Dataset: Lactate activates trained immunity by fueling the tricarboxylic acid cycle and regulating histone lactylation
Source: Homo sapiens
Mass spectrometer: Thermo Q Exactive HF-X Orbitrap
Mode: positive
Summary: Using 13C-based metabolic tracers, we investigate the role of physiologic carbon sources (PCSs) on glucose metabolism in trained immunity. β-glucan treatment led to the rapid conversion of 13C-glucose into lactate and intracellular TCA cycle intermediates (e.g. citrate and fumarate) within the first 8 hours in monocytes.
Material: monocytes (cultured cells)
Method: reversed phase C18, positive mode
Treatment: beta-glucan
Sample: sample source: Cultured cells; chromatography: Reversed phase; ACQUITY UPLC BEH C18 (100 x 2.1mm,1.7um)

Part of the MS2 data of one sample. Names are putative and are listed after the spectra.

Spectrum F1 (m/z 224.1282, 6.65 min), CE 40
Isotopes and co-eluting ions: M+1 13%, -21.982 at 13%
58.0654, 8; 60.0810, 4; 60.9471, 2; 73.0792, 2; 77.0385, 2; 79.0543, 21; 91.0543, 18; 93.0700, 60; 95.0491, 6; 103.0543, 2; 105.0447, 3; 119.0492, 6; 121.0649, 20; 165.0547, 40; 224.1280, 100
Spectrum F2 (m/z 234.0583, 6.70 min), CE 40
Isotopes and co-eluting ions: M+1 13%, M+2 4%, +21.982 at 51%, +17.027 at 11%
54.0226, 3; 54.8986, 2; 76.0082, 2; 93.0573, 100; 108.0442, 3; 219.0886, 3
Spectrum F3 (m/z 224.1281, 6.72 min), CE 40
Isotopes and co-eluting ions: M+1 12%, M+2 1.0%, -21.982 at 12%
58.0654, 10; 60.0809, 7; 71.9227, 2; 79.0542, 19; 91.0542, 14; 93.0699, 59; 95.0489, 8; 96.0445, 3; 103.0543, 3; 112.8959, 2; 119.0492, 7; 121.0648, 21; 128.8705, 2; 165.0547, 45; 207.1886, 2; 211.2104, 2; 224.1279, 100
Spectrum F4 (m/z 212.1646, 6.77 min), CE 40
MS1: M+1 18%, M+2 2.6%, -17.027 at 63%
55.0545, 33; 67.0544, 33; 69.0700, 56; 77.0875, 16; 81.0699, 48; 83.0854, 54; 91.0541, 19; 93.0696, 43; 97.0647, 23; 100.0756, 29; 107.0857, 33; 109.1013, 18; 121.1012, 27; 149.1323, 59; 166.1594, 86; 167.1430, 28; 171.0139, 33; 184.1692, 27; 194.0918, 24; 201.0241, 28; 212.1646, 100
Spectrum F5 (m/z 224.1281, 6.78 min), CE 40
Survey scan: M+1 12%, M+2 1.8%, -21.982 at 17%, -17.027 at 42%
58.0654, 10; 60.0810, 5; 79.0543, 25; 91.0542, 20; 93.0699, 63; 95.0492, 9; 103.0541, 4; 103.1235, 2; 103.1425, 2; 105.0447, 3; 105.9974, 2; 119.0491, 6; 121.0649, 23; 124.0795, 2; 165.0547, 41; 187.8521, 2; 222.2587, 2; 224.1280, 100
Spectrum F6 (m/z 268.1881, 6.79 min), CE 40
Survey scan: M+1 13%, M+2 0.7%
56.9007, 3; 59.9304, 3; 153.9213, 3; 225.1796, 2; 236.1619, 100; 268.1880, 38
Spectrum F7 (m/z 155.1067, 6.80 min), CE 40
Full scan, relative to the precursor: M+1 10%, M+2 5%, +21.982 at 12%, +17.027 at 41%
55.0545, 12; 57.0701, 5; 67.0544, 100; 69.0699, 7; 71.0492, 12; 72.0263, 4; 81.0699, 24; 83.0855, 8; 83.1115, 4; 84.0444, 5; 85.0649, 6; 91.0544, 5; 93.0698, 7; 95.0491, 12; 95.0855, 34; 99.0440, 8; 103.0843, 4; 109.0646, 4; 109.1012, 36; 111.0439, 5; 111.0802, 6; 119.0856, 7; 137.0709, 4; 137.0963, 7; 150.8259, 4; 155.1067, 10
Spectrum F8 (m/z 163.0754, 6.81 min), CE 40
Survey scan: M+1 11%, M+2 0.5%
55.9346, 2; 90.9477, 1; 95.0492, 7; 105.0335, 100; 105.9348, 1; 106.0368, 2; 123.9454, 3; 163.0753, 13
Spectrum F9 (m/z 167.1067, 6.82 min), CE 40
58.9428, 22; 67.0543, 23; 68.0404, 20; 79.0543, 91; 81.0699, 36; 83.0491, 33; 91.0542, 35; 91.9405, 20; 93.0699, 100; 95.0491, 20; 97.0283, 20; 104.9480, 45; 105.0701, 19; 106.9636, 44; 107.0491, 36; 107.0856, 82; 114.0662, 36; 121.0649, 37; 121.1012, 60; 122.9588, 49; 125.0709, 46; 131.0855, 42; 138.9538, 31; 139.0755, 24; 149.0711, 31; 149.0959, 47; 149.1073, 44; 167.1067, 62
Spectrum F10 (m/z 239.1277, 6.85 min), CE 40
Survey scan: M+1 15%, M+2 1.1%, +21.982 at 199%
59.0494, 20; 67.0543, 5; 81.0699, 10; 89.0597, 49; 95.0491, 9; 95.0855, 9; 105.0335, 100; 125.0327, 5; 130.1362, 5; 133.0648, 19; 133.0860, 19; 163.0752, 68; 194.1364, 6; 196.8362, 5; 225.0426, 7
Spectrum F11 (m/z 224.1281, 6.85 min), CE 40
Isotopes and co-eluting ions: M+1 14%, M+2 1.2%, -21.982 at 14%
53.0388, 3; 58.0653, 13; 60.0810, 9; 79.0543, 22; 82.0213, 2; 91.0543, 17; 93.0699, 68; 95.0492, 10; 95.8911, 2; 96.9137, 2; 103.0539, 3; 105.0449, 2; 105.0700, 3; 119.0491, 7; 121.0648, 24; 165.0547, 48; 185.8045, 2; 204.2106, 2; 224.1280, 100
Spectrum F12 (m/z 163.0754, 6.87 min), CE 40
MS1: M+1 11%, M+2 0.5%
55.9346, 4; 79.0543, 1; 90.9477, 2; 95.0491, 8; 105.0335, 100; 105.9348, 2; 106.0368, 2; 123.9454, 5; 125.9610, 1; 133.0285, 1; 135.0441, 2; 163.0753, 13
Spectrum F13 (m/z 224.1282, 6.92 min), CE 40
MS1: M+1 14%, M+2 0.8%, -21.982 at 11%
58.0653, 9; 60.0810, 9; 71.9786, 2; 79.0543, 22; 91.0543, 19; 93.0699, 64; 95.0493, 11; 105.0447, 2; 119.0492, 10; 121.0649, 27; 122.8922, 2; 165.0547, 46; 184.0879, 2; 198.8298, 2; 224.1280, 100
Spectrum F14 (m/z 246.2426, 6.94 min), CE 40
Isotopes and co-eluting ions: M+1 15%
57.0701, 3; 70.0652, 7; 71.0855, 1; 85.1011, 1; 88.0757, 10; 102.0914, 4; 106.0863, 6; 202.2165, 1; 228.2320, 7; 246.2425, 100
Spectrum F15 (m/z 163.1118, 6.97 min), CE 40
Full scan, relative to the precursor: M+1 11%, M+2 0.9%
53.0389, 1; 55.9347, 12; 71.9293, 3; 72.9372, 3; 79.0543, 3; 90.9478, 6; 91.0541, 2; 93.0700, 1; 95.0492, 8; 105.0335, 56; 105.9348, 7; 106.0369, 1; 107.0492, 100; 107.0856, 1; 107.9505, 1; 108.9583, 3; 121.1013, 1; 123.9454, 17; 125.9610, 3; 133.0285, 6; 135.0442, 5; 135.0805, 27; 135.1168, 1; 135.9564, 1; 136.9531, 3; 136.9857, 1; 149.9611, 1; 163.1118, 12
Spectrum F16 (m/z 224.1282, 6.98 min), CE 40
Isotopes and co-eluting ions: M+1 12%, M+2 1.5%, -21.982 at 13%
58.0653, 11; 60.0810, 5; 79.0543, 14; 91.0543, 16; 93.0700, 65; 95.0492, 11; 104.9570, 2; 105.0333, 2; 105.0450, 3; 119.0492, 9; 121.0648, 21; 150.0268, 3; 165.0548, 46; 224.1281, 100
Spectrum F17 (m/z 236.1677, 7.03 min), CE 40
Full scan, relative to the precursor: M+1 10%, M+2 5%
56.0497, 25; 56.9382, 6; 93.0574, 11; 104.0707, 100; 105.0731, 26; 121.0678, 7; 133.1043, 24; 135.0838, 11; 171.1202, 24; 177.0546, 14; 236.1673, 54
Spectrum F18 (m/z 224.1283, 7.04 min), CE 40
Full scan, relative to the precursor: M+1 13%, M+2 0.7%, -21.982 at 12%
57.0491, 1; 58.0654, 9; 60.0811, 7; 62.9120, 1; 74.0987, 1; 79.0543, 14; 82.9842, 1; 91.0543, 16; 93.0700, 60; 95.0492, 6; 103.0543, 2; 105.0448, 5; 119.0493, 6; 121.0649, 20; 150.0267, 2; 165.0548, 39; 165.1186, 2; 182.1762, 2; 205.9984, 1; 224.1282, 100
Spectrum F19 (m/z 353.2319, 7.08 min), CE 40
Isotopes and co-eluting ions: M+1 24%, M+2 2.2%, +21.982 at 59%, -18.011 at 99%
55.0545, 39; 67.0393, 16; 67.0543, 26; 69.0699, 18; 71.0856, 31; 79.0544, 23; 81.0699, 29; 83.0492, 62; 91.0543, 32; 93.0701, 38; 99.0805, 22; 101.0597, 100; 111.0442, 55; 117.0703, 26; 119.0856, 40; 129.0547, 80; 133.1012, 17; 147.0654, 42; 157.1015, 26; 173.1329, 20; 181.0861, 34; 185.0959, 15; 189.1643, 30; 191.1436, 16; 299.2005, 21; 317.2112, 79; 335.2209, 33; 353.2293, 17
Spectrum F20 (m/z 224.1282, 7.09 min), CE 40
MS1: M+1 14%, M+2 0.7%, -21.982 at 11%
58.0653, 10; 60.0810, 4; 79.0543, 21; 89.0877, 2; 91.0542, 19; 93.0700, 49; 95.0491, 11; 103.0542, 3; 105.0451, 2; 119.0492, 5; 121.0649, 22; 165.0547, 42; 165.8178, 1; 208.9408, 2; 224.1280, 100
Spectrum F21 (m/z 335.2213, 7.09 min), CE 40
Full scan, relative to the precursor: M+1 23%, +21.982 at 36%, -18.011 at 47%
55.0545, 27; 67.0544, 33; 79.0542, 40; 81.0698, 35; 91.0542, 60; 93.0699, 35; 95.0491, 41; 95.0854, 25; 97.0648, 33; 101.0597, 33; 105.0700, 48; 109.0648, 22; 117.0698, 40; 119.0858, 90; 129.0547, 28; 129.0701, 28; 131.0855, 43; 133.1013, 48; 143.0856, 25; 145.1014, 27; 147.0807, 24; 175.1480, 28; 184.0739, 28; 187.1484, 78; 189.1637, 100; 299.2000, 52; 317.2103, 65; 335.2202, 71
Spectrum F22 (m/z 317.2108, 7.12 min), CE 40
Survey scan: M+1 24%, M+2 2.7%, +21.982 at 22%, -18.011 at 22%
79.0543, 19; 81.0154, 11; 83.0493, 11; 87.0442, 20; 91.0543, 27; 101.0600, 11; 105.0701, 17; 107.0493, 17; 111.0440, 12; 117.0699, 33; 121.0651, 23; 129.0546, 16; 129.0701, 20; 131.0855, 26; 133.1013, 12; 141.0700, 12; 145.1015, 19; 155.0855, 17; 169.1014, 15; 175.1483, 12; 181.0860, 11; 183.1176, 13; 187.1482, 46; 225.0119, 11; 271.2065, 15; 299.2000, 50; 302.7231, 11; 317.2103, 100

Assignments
F1 (224.1282): The ion is C12H18NO3+. (p = 1.00).
Possible structures for C12H18NO3 [M]+ (probability): 10% tyrosine betaine, C[N+](C)(C)C(Cc1ccc(O)cc1)C(=O)O; 5% C[N+](C)(C)CC(OC(=O)O)c1ccccc1 (in silico); 85% none of these
Peak assignments: 58.0654: C3H8N+; 60.0810: C3H10N+; 79.0543: C6H7+; 91.0543: C7H7+; 93.0700: C7H9+; 95.0491: C6H7O+; 119.0492: C8H7O+; 121.0649: C8H9O+; 165.0547: C9H9O3+ (C3H9N lost); 224.1280: C12H18NO3+ (precursor)
F2 (234.0583): Tentative composition C12H12NO2S+.
Peak assignments: 93.0573: C6H7N+•
F3 (224.1281): The ion is C12H18NO3+. (p = 1.00).
Possible structures for C12H18NO3 [M]+ (probability): 10% tyrosine betaine, C[N+](C)(C)C(Cc1ccc(O)cc1)C(=O)O; 5% C[N+](C)(C)CC(OC(=O)O)c1ccccc1 (in silico); 85% none of these
Peak assignments: 58.0654: C3H8N+; 60.0809: C3H10N+; 79.0542: C6H7+; 91.0542: C7H7+; 93.0699: C7H9+; 95.0489: C6H7O+; 96.0445: C5H6NO+; 103.0543: C8H7+; 119.0492: C8H7O+; 121.0648: C8H9O+; 165.0547: C9H9O3+ (C3H9N lost); 224.1279: C12H18NO3+ (precursor)
F4 (212.1646): The ion is C12H22NO2+. (p = 1.00).
Peak assignments: 55.0545: C4H7+; 67.0544: C5H7+; 69.0700: C5H9+; 81.0699: C6H9+; 83.0854: C6H11+; 91.0541: C7H7+; 93.0696: C7H9+; 97.0647: C6H9O+; 100.0756: C5H10NO+; 107.0857: C8H11+; 109.1013: C8H13+; 121.1012: C9H13+ (C3H9NO2 lost); 149.1323: C11H17+ (CH5NO2 lost); 166.1594: C11H20N+ (CH2O2 lost); 167.1430: C11H19O+ (CH3NO lost); 184.1692: C11H22NO+ (CO lost); 212.1646: C12H22NO2+ (precursor)
F5 (224.1281): The ion is C12H18NO3+.
Possible structures for C12H18NO3 [M]+ (probability): 10% tyrosine betaine, C[N+](C)(C)C(Cc1ccc(O)cc1)C(=O)O; 5% C[N+](C)(C)CC(OC(=O)O)c1ccccc1 (in silico); 85% none of these
Peak assignments: 58.0654: C3H8N+; 60.0810: C3H10N+; 79.0543: C6H7+; 91.0542: C7H7+; 93.0699: C7H9+; 95.0492: C6H7O+; 103.0541: C8H7+; 119.0491: C8H7O+; 121.0649: C8H9O+; 165.0547: C9H9O3+ (C3H9N lost); 224.1280: C12H18NO3+ (precursor)
F6 (268.1881): No confident match or formula.
F7 (155.1067): C9H15O2+; most likely C9H14O2 as [M+H]+. No structure assigned.
Peak assignments: 55.0545: C4H7+; 57.0701: C4H9+ (C5H6O2 lost); 67.0544: C5H7+ (C4H8O2 lost); 69.0699: C5H9+ (C4H6O2 lost); 71.0492: C4H7O+ (C5H8O lost); 81.0699: C6H9+ (C3H6O2 lost); 83.0855: C6H11+ (C3H4O2 lost); 85.0649: C5H9O+ (C4H6O lost); 91.0544: C7H7+ (C2H8O2 lost); 93.0698: C7H9+ (C2H6O2 lost); 95.0491: C6H7O+ (C3H8O lost); 95.0855: C7H11+ (C2H4O2 lost); 99.0440: C5H7O2+ (C4H8 lost); 109.0646: C7H9O+ (C2H6O lost); 109.1012: C8H13+ (CH2O2 lost); 111.0439: C6H7O2+ (C3H8 lost); 111.0802: C7H11O+ (C2H4O lost); 119.0856: C9H11+ (2 H2O lost); 137.0963: C9H13O+ (H2O lost); 155.1067: C9H15O2+ (precursor)
F8 (163.0754): The ion is C10H11O2+. Possibly formed in the source. (p = 1.00).
Peak assignments: 95.0492: C6H7O+ (C4H4O lost); 105.0335: C7H5O+ (C3H6O lost); 163.0753: C10H11O2+ (precursor)
F9 (167.1067): The ion is C10H15O2+.
Possible structures for C10H14O2 [M+H]+ (probability): 27% Nepetalactone, CC1=COC(=O)C2C(C)CCC12; 9% Wine lactone, CC1=CC2OC(=O)C(C)C2CC1; 64% none of these
Peak assignments: 67.0543: C5H7+; 79.0543: C6H7+ (C4H8O2 lost); 81.0699: C6H9+ (C4H6O2 lost); 83.0491: C5H7O+ (C5H8O lost); 91.0542: C7H7+ (C3H8O2 lost); 93.0699: C7H9+ (C3H6O2 lost); 95.0491: C6H7O+ (C4H8O lost); 97.0283: C5H5O2+ (C5H10 lost); 105.0701: C8H9+ (C2H6O2 lost); 107.0491: C7H7O+ (C3H8O lost); 107.0856: C8H11+ (C2H4O2 lost); 121.0649: C8H9O+ (C2H6O lost); 121.1012: C9H13+ (CH2O2 lost); 131.0855: C10H11+ (2 H2O lost); 139.0755: C8H11O2+ (C2H4 lost); 149.0959: C10H13O+ (H2O lost); 167.1067: C10H15O2+ (precursor)
F10 (239.1277): C13H19O4+; most likely C13H18O4 as [M+H]+. No structure assigned.
Possible structures for C13H18O4 [M+H]+ (probability): 14% 2-[2-(2-methoxyethoxy)ethoxy]-1-phenylethanone, COCCOCCOCC(=O)c1ccccc1; 9% 1-(2-hydroxypropoxy)propan-2-yl benzoate, CC(O)COCC(C)OC(=O)c1ccccc1; 77% none of these
Peak assignments: 59.0494: C3H7O+; 67.0543: C5H7+; 81.0699: C6H9+; 89.0597: C4H9O2+; 95.0491: C6H7O+; 95.0855: C7H11+; 105.0335: C7H5O+; 133.0648: C9H9O+; 133.0860: C6H13O3+; 163.0752: C10H11O2+ (C3H8O2 lost)
F11 (224.1281): The ion is C12H18NO3+. (p = 1.00).
Possible structures for C12H18NO3 [M]+ (probability): 10% tyrosine betaine, C[N+](C)(C)C(Cc1ccc(O)cc1)C(=O)O; 5% C[N+](C)(C)CC(OC(=O)O)c1ccccc1 (in silico); 85% none of these
Peak assignments: 58.0653: C3H8N+; 60.0810: C3H10N+; 79.0543: C6H7+; 91.0543: C7H7+; 93.0699: C7H9+; 95.0492: C6H7O+; 103.0539: C8H7+; 119.0491: C8H7O+; 121.0648: C8H9O+; 165.0547: C9H9O3+ (C3H9N lost); 224.1280: C12H18NO3+ (precursor)
F12 (163.0754): The ion is C10H11O2+. Possibly formed in the source. (p = 1.00).
Peak assignments: 95.0491: C6H7O+ (C4H4O lost); 105.0335: C7H5O+ (C3H6O lost); 163.0753: C10H11O2+ (precursor)
F13 (224.1282): The ion is C12H18NO3+. (p = 1.00).
Possible structures for C12H18NO3 [M]+ (probability): 10% tyrosine betaine, C[N+](C)(C)C(Cc1ccc(O)cc1)C(=O)O; 5% C[N+](C)(C)CC(OC(=O)O)c1ccccc1 (in silico); 85% none of these
Peak assignments: 58.0653: C3H8N+; 60.0810: C3H10N+; 79.0543: C6H7+; 91.0543: C7H7+; 93.0699: C7H9+; 95.0493: C6H7O+; 119.0492: C8H7O+; 121.0649: C8H9O+; 165.0547: C9H9O3+ (C3H9N lost); 224.1280: C12H18NO3+ (precursor)
F14 (246.2426): The ion is C14H32NO2+. (p = 1.00).
Peak assignments: 57.0701: C4H9+; 71.0855: C5H11+; 85.1011: C6H13+; 202.2165: C12H28NO+ (C2H4O lost); 228.2320: C14H30NO+ (H2O lost); 246.2425: C14H32NO2+ (precursor)
F15 (163.1118): The ion is C11H15O+. Another ion of the same compound would help confirm this. (p = 0.96).
Peak assignments: 95.0492: C6H7O+ (C5H8 lost); 105.0335: C7H5O+ (C4H10 lost); 107.0492: C7H7O+ (C4H8 lost); 135.0805: C9H11O+ (C2H4 lost); 163.1118: C11H15O+ (precursor)
F16 (224.1282): The ion is C12H18NO3+. (p = 1.00).
Possible structures for C12H18NO3 [M]+ (probability): 10% tyrosine betaine, C[N+](C)(C)C(Cc1ccc(O)cc1)C(=O)O; 5% C[N+](C)(C)CC(OC(=O)O)c1ccccc1 (in silico); 85% none of these
Peak assignments: 58.0653: C3H8N+; 60.0810: C3H10N+; 79.0543: C6H7+; 91.0543: C7H7+; 93.0700: C7H9+; 95.0492: C6H7O+; 119.0492: C8H7O+; 121.0648: C8H9O+; 165.0548: C9H9O3+ (C3H9N lost); 224.1281: C12H18NO3+ (precursor)
F17 (236.1677): Level 4: C11H25NO2S | [M+H]+.
Peak assignments: 56.0497: C3H6N+; 104.0707: C4H10NO2+; 121.0678: C5H13OS+; 133.1043: C7H17S+; 135.0838: C6H15OS+; 171.1202: C10H19S+ (CH7NO2 lost); 236.1673: C11H26NO2S+ (precursor)
F18 (224.1283): The ion is C12H18NO3+. (p = 1.00).
Possible structures for C12H18NO3 [M]+ (probability): 10% tyrosine betaine, C[N+](C)(C)C(Cc1ccc(O)cc1)C(=O)O; 5% C[N+](C)(C)CC(OC(=O)O)c1ccccc1 (in silico); 85% none of these
Peak assignments: 58.0654: C3H8N+; 60.0811: C3H10N+; 79.0543: C6H7+; 91.0543: C7H7+; 93.0700: C7H9+; 95.0492: C6H7O+; 103.0543: C8H7+; 119.0493: C8H7O+; 121.0649: C8H9O+; 165.0548: C9H9O3+ (C3H9N lost); 224.1282: C12H18NO3+ (precursor)
F19 (353.2319): The ion is C20H33O5+.
Peak assignments: 55.0545: C4H7+; 67.0543: C5H7+; 69.0699: C5H9+; 71.0856: C5H11+; 79.0544: C6H7+; 81.0699: C6H9+; 83.0492: C5H7O+; 91.0543: C7H7+; 93.0701: C7H9+; 99.0805: C6H11O+; 101.0597: C5H9O2+; 111.0442: C6H7O2+; 117.0703: C9H9+; 119.0856: C9H11+; 129.0547: C6H9O3+; 133.1012: C10H13+; 147.0654: C6H11O4+; 157.1015: C12H13+; 173.1329: C13H17+; 181.0861: C10H13O3+; 185.0959: C13H13O+; 189.1643: C14H21+; 191.1436: C13H19O+; 299.2005: C20H27O2+ (3 H2O lost); 317.2112: C20H29O3+ (2 H2O lost); 335.2209: C20H31O4+ (H2O lost); 353.2293: C20H33O5+ (precursor)
F20 (224.1282): The ion is C12H18NO3+. (p = 1.00).
Possible structures for C12H18NO3 [M]+ (probability): 10% tyrosine betaine, C[N+](C)(C)C(Cc1ccc(O)cc1)C(=O)O; 5% C[N+](C)(C)CC(OC(=O)O)c1ccccc1 (in silico); 85% none of these
Peak assignments: 58.0653: C3H8N+; 60.0810: C3H10N+; 79.0543: C6H7+; 91.0542: C7H7+; 93.0700: C7H9+; 95.0491: C6H7O+; 103.0542: C8H7+; 119.0492: C8H7O+; 121.0649: C8H9O+; 165.0547: C9H9O3+ (C3H9N lost); 224.1280: C12H18NO3+ (precursor)
F21 (335.2213): Precursor ion composition C20H31O4+; no structure assigned. Possibly an in-source product of F19.
Peak assignments: 55.0545: C4H7+; 67.0544: C5H7+; 79.0542: C6H7+; 81.0698: C6H9+; 91.0542: C7H7+; 93.0699: C7H9+; 95.0491: C6H7O+; 95.0854: C7H11+; 97.0648: C6H9O+; 101.0597: C5H9O2+; 105.0700: C8H9+; 109.0648: C7H9O+; 117.0698: C9H9+; 119.0858: C9H11+; 129.0547: C6H9O3+; 129.0701: C10H9+; 131.0855: C10H11+; 133.1013: C10H13+; 143.0856: C11H11+; 145.1014: C11H13+; 147.0807: C10H11O+; 175.1480: C13H19+; 184.0739: C9H12O4+•; 187.1484: C14H19+; 189.1637: C14H21+; 299.2000: C20H27O2+ (2 H2O lost); 317.2103: C20H29O3+ (H2O lost); 335.2202: C20H31O4+ (precursor)
F22 (317.2108): The ion is C20H29O3+. (p = 1.00).
Peak assignments: 79.0543: C6H7+; 83.0493: C5H7O+; 87.0442: C4H7O2+; 91.0543: C7H7+; 101.0600: C5H9O2+; 105.0701: C8H9+; 107.0493: C7H7O+; 111.0440: C6H7O2+; 117.0699: C9H9+; 121.0651: C8H9O+; 129.0546: C6H9O3+; 129.0701: C10H9+; 131.0855: C10H11+; 133.1013: C10H13+; 141.0700: C11H9+; 145.1015: C11H13+; 155.0855: C12H11+; 169.1014: C13H13+; 175.1483: C13H19+; 181.0860: C10H13O3+; 183.1176: C14H15+; 187.1482: C14H19+; 271.2065: C19H27O+ (CH2O2 lost); 299.2000: C20H27O2+ (H2O lost); 317.2103: C20H29O3+ (precursor)
